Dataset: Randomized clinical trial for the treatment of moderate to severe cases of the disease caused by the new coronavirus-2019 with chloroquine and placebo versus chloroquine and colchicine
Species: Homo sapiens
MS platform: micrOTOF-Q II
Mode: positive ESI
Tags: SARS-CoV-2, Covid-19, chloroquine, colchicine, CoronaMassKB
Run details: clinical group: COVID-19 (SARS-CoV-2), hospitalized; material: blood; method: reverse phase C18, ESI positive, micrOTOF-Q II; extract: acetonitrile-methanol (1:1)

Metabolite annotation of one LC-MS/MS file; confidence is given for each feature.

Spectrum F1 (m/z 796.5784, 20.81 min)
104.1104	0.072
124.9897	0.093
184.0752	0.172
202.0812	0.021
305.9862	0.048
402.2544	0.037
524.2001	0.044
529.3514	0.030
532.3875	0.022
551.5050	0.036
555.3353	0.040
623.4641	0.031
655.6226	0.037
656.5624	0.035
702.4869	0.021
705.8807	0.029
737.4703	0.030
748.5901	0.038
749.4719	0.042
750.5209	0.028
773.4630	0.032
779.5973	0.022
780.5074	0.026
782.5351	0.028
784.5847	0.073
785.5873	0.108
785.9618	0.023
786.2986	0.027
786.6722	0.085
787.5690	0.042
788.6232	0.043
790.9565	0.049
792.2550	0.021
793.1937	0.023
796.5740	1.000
The ion is best explained as C45H83NO8P+.
Peak assignments: 184.0752: C12H10NO+; 202.0812: C5H17NO5P+; 551.5050: C35H67O4+; 623.4641: C33H68O8P+; 656.5624: C42H74NO4+; 796.5740: C45H83NO8P+ precursor

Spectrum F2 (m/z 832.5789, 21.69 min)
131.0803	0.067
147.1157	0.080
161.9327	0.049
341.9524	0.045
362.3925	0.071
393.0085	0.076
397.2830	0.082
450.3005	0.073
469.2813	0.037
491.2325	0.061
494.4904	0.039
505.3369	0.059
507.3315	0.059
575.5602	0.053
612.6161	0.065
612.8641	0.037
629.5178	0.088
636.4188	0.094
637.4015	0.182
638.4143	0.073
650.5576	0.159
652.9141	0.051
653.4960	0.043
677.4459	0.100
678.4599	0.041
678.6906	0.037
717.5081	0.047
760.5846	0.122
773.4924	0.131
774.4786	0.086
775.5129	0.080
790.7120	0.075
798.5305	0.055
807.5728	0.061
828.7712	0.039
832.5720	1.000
[M+Na]+ of PC 38:4, C46H84NO8P. This ion alone may not settle the call. Confidence 0.93.
Peak assignments: 147.1157: C11H15+; 494.4904: C32H64NO2+; 505.3369: C28H51NaO4P+; 832.5720: C46H84NNaO8P+ precursor

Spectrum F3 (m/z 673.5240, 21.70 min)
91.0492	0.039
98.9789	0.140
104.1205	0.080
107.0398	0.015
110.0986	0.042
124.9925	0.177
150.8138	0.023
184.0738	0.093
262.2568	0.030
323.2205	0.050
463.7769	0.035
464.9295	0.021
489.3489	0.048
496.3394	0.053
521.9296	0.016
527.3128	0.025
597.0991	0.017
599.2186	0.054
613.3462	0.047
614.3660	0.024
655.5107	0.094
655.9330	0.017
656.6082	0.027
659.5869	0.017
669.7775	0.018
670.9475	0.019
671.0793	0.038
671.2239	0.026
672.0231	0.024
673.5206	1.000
[M+H]+ of SM 32:2;O2, C37H73N2O6P (rule-based lipid annotation). Only the total of carbons and double bonds is known.
Peak assignments: 91.0492: C2H7N2O2+; 655.5107: C37H72N2O5P+ loss of H2O; 673.5206: C37H74N2O6P+ precursor

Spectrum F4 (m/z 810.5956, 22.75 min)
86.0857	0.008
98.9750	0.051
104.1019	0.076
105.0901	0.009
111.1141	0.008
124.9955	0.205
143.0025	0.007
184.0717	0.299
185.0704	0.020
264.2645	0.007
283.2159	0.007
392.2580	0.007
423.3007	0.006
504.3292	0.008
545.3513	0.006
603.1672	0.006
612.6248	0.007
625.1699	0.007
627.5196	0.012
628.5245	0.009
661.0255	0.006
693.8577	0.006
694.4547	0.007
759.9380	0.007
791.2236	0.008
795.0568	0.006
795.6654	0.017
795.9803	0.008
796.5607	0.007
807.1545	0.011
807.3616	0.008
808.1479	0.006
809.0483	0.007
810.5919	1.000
phosphatidylcholine; PC 38:4; C46H84NO8P; [M+H]+.
Peak assignments: 184.0717: C5H15NO4P+; 810.5919: C46H85NO8P+ precursor

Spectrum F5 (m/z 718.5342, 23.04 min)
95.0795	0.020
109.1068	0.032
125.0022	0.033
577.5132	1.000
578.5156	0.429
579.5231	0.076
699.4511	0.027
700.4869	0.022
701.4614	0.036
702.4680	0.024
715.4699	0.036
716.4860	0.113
[M+H]+ of PE 34:1, C39H76NO8P (rule-based lipid annotation).
Peak assignments: 577.5132: C37H69O4+

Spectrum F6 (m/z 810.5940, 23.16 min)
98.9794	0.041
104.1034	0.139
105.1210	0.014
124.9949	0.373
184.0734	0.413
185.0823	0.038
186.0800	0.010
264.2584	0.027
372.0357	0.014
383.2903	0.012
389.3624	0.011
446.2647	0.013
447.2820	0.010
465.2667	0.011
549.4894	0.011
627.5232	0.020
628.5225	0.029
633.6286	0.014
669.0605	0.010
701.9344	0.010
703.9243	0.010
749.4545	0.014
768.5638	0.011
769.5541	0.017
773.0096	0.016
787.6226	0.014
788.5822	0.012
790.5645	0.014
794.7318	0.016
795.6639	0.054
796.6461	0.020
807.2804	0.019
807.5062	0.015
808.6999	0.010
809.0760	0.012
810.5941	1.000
Fragments are those of a phosphatidylcholine. Mass fits PC 38:4, C46H84NO8P, as [M+H]+.

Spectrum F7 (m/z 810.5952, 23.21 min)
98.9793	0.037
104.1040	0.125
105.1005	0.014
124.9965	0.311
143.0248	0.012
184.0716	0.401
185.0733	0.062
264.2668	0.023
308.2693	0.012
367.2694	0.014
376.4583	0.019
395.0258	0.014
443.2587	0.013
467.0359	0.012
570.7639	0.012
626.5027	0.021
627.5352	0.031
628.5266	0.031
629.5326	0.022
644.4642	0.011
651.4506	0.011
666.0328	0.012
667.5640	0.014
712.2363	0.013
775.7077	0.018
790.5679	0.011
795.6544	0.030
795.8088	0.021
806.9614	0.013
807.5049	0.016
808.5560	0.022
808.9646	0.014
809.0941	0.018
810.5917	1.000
[M+H]+ of PC 38:4, C46H84NO8P (rule-based lipid annotation).
Peak assignments: 184.0716: C5H15NO4P+; 264.2668: C18H34N+; 627.5352: C41H71O4+; 628.5266: C40H70NO4+; 810.5917: C46H85NO8P+ precursor

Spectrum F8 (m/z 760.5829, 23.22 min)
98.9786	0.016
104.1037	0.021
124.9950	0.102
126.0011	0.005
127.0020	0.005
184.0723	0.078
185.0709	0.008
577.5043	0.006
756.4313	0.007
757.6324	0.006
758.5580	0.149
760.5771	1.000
Fragments are those of a phosphatidylcholine. Mass fits PC 34:1, C42H82NO8P, as [M+H]+.
Peak assignments: 184.0723: C5H15NO4P+; 760.5771: C42H83NO8P+ precursor

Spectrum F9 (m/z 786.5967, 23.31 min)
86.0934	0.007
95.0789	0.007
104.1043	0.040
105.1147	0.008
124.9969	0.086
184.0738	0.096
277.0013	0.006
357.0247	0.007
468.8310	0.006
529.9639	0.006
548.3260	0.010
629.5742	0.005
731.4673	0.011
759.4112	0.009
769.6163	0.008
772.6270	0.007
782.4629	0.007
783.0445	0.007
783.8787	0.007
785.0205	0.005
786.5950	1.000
phosphatidylcholine; PC 36:2; C44H84NO8P; [M+H]+.

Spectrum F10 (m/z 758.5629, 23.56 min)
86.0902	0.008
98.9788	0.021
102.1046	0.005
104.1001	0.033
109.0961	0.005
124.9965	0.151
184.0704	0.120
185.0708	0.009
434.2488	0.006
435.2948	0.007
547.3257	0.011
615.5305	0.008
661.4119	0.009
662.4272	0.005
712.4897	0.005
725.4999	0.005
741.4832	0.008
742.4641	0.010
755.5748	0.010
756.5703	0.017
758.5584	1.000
Lipid: PC 34:2 (C42H80NO8P, [M+H]+).

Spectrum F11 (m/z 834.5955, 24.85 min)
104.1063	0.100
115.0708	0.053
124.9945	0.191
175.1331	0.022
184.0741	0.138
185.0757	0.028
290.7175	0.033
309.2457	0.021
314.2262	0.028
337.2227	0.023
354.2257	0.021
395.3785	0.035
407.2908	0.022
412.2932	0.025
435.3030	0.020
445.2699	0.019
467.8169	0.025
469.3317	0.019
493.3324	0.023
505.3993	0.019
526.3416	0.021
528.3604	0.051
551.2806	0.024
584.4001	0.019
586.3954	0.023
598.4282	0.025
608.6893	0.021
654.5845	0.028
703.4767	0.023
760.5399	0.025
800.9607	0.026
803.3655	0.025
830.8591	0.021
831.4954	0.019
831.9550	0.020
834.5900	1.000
phosphatidylcholine; PC 40:6; C48H84NO8P; [M+H]+.
Peak assignments: 104.1063: C5H14NO+; 175.1331: C9H19O3+; 354.2257: C19H32NO5+; 551.2806: C29H44O8P+; 584.4001: C32H59NO6P+; 586.3954: C35H57NO4P+; 703.4767: C45H68O4P+; 834.5900: C48H85NO8P+ precursor

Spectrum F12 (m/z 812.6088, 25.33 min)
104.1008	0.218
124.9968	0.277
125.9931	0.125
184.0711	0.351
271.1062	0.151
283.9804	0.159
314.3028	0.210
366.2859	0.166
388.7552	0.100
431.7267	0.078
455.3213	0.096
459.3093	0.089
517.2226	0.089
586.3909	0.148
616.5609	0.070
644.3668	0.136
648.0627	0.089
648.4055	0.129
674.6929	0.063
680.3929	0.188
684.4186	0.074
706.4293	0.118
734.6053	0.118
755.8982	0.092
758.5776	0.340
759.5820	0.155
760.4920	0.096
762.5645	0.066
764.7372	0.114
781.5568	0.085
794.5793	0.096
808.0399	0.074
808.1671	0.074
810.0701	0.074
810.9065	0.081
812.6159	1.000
[M+H]+ of PC 38:3, C46H86NO8P (rule-based lipid annotation).
Peak assignments: 125.9931: CH5NO4P+; 184.0711: C5H15NO4P+; 271.1062: C13H20O4P+; 314.3028: C19H40NO2+; 758.5776: C46H81NO5P+ loss of 3 H2O; 812.6159: C46H87NO8P+ precursor

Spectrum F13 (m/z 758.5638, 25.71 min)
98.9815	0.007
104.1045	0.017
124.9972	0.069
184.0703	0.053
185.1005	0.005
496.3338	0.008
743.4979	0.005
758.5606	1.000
[M+H]+ of PC 34:2, C42H80NO8P (rule-based lipid annotation). Only the total of carbons and double bonds is known.
Peak assignments: 496.3338: C24H51NO7P+; 758.5606: C42H81NO8P+ precursor

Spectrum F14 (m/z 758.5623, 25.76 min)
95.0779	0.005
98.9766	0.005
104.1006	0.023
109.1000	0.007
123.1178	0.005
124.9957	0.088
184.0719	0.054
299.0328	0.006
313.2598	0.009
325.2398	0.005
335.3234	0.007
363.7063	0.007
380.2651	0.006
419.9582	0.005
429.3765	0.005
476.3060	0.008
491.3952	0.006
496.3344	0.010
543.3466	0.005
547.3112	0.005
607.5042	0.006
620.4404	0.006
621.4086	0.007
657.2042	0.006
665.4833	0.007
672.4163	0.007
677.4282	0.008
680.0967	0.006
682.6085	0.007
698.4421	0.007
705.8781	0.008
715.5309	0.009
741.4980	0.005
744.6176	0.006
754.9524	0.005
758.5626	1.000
Fragments are those of a phosphatidylcholine. Mass fits PC 34:2, C42H80NO8P, as [M+H]+. Only the total of carbons and double bonds is known.
Peak assignments: 109.1000: C8H13+; 123.1178: C9H15+; 184.0719: C5H15NO4P+; 496.3344: C24H51NO7P+; 543.3466: C29H52O7P+; 715.5309: C40H76O8P+ loss of C2H5N; 758.5626: C42H81NO8P+ precursor

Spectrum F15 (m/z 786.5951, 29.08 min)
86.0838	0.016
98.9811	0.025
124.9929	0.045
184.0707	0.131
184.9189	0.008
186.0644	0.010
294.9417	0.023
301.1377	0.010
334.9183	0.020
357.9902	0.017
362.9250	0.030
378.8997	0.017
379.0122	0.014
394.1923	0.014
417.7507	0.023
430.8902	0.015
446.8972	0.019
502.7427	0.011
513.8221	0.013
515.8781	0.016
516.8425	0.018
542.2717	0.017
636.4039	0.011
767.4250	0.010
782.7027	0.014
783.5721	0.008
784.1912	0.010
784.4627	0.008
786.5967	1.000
Level 3: PC 36:2 | C44H84NO8P | [M+H]+.
Peak assignments: 301.1377: C11H26O7P+; 786.5967: C44H85NO8P+ precursor

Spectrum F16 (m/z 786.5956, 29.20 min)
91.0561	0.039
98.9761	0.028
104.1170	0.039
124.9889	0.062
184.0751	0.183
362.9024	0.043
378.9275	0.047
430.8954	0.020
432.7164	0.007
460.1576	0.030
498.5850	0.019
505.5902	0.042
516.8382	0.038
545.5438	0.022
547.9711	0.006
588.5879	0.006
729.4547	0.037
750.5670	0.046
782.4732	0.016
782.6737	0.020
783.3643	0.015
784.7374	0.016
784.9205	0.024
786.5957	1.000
Fragments are those of a phosphatidylcholine. Mass fits PC 36:2, C44H84NO8P, as [M+H]+.
Peak assignments: 184.0751: C12H10NO+; 786.5957: C44H85NO8P+ precursor
